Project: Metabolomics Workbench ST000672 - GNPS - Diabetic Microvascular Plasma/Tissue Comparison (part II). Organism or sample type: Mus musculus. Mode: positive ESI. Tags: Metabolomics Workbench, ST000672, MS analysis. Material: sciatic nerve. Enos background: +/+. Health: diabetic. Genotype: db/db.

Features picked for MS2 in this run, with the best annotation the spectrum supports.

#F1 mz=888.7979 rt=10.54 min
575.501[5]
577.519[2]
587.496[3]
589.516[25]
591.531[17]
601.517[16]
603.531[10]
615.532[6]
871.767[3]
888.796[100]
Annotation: Lipid: TG 53:3 (C56H102O6, [M+NH4]+). Only the total of carbons and double bonds is known.

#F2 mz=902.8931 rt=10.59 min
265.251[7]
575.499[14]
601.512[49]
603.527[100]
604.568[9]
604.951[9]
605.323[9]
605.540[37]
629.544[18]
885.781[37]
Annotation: Unassigned.

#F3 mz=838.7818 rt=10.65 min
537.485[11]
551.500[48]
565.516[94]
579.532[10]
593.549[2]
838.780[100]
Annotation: Fragment formulas: 579.532 C37H71O4+, 565.516 C36H69O4+, 551.500 C35H67O4+, 537.485 C34H65O4+. [M+NH4]+ of TG 49:0, C52H100O6 (rule-based lipid annotation).

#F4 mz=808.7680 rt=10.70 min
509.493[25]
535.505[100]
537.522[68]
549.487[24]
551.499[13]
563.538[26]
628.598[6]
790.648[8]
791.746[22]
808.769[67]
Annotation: C51H102NO5+; most likely C51H98O5 as [M+NH4]+. No structure assigned. Class: Glycerolipids. Estimated probability 0.99.

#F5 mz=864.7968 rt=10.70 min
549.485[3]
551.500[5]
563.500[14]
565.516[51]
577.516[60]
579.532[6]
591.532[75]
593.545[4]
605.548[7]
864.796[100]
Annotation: Assigned ions: 591.532 C38H71O4+, 577.516 C37H69O4+, 565.516 C36H69O4+, 563.500 C36H67O4+. [M+NH4]+ of TG 51:1, C54H102O6 (rule-based lipid annotation). Only the total of carbons and double bonds is known.

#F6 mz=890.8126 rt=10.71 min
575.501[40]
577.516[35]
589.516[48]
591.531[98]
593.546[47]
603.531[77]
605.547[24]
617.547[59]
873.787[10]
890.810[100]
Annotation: [M+NH4]+ of TG 53:2, C56H104O6 (rule-based lipid annotation).

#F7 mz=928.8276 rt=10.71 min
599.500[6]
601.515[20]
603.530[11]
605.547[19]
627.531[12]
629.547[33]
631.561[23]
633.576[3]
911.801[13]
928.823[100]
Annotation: Level 3: TG 56:4 | C59H106O6 | [M+NH4]+.

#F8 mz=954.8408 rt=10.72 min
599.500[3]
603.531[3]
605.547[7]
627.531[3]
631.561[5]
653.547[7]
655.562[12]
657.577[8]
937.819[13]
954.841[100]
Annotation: Lipid: TG 58:5 (C61H108O6, [M+NH4]+). Only the total of carbons and double bonds is known.

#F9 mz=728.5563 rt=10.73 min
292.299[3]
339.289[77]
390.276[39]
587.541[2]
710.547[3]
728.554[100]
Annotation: C41H79NO7P+; most likely C41H78NO7P as [M+H]+. No structure assigned. Class: Glycerophospholipids. Estimated probability 1.00.

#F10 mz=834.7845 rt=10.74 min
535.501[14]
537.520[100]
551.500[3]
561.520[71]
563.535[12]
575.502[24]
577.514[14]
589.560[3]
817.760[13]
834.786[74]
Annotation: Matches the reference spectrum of TG O-50:2: C53H100O5, ion [M+NH4]+.

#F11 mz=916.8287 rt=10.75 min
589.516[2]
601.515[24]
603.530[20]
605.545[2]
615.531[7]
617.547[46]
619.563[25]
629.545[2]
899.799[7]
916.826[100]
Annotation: Main product ions: 619.563 C40H75O4+, 617.547 C40H73O4+. Lipid: TG 55:3 (C58H106O6, [M+NH4]+).

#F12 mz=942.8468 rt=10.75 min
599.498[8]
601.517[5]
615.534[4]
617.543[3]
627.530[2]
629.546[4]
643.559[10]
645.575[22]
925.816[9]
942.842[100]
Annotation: triacylglycerol; TG 57:4; C60H108O6; [M+NH4]+.

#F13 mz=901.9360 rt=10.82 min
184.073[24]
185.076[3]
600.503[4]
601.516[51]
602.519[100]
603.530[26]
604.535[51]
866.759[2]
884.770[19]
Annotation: Unassigned.

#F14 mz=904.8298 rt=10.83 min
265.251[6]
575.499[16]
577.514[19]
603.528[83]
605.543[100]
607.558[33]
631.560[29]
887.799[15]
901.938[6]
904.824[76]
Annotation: triacylglycerol; TG 54:2; C57H106O6; [M+NH4]+.

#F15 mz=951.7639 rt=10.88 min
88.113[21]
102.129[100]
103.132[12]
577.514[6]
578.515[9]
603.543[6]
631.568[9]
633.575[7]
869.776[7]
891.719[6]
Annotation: No confident match or formula.

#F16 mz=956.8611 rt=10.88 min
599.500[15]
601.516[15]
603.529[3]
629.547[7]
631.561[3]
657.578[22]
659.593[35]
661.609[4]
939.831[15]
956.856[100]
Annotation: [M+NH4]+ of TG 58:4, C61H110O6 (rule-based lipid annotation).

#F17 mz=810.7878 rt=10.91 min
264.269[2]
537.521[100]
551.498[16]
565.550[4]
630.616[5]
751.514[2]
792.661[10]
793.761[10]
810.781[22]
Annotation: Main product ions: 793.761 C51H101O5+, 537.521 C35H69O3+. Tentative composition C51H104NO5+.

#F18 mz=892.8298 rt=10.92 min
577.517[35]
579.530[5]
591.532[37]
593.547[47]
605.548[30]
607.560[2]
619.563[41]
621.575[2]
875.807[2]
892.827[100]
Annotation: Lipid: TG 53:1 (C56H106O6, [M+NH4]+).

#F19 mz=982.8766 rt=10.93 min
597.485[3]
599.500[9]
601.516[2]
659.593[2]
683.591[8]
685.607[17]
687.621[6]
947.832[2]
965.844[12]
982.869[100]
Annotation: Formula only (level 4): ion C63H116NO6+; adduct uncertain.

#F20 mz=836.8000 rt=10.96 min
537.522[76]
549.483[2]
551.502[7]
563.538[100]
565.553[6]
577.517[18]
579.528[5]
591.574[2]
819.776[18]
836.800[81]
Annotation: Tentative composition C53H106NO5+.

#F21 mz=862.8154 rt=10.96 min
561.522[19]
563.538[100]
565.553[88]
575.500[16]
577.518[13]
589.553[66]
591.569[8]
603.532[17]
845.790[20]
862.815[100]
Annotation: C55H104O5, [M+NH4]+: TG O-52:2 or an isomer (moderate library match). Sum composition; the individual chains are not resolved.

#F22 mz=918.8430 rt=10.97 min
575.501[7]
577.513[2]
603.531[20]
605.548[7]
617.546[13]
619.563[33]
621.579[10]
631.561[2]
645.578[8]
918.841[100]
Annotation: [M+NH4]+ of TG 55:2, C58H108O6 (rule-based lipid annotation).

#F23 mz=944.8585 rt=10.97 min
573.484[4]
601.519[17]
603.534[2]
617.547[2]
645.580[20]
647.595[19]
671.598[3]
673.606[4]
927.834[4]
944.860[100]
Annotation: Main product ions: 647.595 C42H79O4+, 645.580 C42H77O4+, 601.519 C39H69O4+. [M+NH4]+ of TG 57:3, C60H110O6 (rule-based lipid annotation).

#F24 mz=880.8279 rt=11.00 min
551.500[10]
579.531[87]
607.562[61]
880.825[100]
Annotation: Assigned ions: 607.562 C39H75O4+, 579.531 C37H71O4+, 551.500 C35H67O4+. Lipid: TG 52:0 (C55H106O6, [M+NH4]+).

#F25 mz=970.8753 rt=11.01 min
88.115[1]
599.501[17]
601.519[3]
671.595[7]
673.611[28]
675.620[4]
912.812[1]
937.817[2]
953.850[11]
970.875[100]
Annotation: Lipid: TG 59:4 (C62H112O6, [M+NH4]+). Only the total of carbons and double bonds is known.

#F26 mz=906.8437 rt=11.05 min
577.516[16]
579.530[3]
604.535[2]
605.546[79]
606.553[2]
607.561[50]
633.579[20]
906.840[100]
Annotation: Lipid: TG 54:1 (C57H108O6, [M+NH4]+).

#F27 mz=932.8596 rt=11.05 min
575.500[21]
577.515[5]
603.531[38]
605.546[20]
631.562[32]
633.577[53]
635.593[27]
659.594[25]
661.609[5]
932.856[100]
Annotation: Lipid: TG 56:2 (C59H110O6, [M+NH4]+).

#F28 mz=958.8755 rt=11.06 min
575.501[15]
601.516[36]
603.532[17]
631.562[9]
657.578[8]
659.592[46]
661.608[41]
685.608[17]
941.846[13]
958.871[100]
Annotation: triacylglycerol; TG 58:3; C61H112O6; [M+NH4]+. Sum composition; the individual chains are not resolved.

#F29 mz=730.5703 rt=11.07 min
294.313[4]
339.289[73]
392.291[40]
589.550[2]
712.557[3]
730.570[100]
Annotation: The ion is C41H81NO7P+. Class: Glycerophospholipids. Estimated probability 1.00.

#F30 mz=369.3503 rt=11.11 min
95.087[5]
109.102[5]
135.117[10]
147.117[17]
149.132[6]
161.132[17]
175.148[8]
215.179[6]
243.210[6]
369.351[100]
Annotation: The ion is C27H45+. Class: Steroids and steroid derivatives. Estimated probability 1.00.

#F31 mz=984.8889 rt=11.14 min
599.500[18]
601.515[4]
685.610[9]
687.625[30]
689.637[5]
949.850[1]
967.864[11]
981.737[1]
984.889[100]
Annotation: Fragments: 967.864 C63H115O6+, 687.625 C45H83O4+, 685.610 C45H81O4+, 599.500 C39H67O4+. [M+NH4]+ of TG 60:4, C63H114O6 (rule-based lipid annotation).

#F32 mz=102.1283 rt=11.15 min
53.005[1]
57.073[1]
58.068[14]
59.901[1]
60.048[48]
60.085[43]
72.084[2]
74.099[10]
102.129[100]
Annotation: Unassigned.

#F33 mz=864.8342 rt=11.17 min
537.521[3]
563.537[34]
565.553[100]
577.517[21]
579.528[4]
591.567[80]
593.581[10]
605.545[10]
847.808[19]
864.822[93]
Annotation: Tentative composition C55H110NO5+.

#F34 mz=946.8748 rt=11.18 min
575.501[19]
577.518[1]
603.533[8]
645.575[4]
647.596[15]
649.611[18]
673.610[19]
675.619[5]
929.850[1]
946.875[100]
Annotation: The ion is C60H116NO6+. Class: Glycerolipids. Estimated probability 1.00.

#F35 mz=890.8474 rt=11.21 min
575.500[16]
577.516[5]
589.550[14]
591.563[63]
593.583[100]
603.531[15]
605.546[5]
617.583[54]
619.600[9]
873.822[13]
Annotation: Fragments: 873.822 C57H109O5+, 619.600 C41H79O3+, 617.583 C41H77O3+, 593.583 C39H77O3+. Tentative composition C57H112NO5+.

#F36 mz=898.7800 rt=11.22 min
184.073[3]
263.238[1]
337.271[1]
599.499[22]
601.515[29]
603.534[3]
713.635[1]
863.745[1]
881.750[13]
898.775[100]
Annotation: Peaks explained: 603.534 C39H71O4+, 601.515 C39H69O4+, 599.499 C39H67O4+. Level 4: C57H104NO6+.

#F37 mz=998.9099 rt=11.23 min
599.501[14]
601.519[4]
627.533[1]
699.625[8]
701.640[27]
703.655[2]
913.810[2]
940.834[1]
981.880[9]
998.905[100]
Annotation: Lipid: TG 61:4 (C64H116O6, [M+NH4]+). Only the total of carbons and double bonds is known.

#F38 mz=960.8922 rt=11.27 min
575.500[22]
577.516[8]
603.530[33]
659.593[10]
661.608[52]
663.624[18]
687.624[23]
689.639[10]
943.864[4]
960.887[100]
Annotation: triacylglycerol; TG 58:2; C61H114O6; [M+NH4]+.
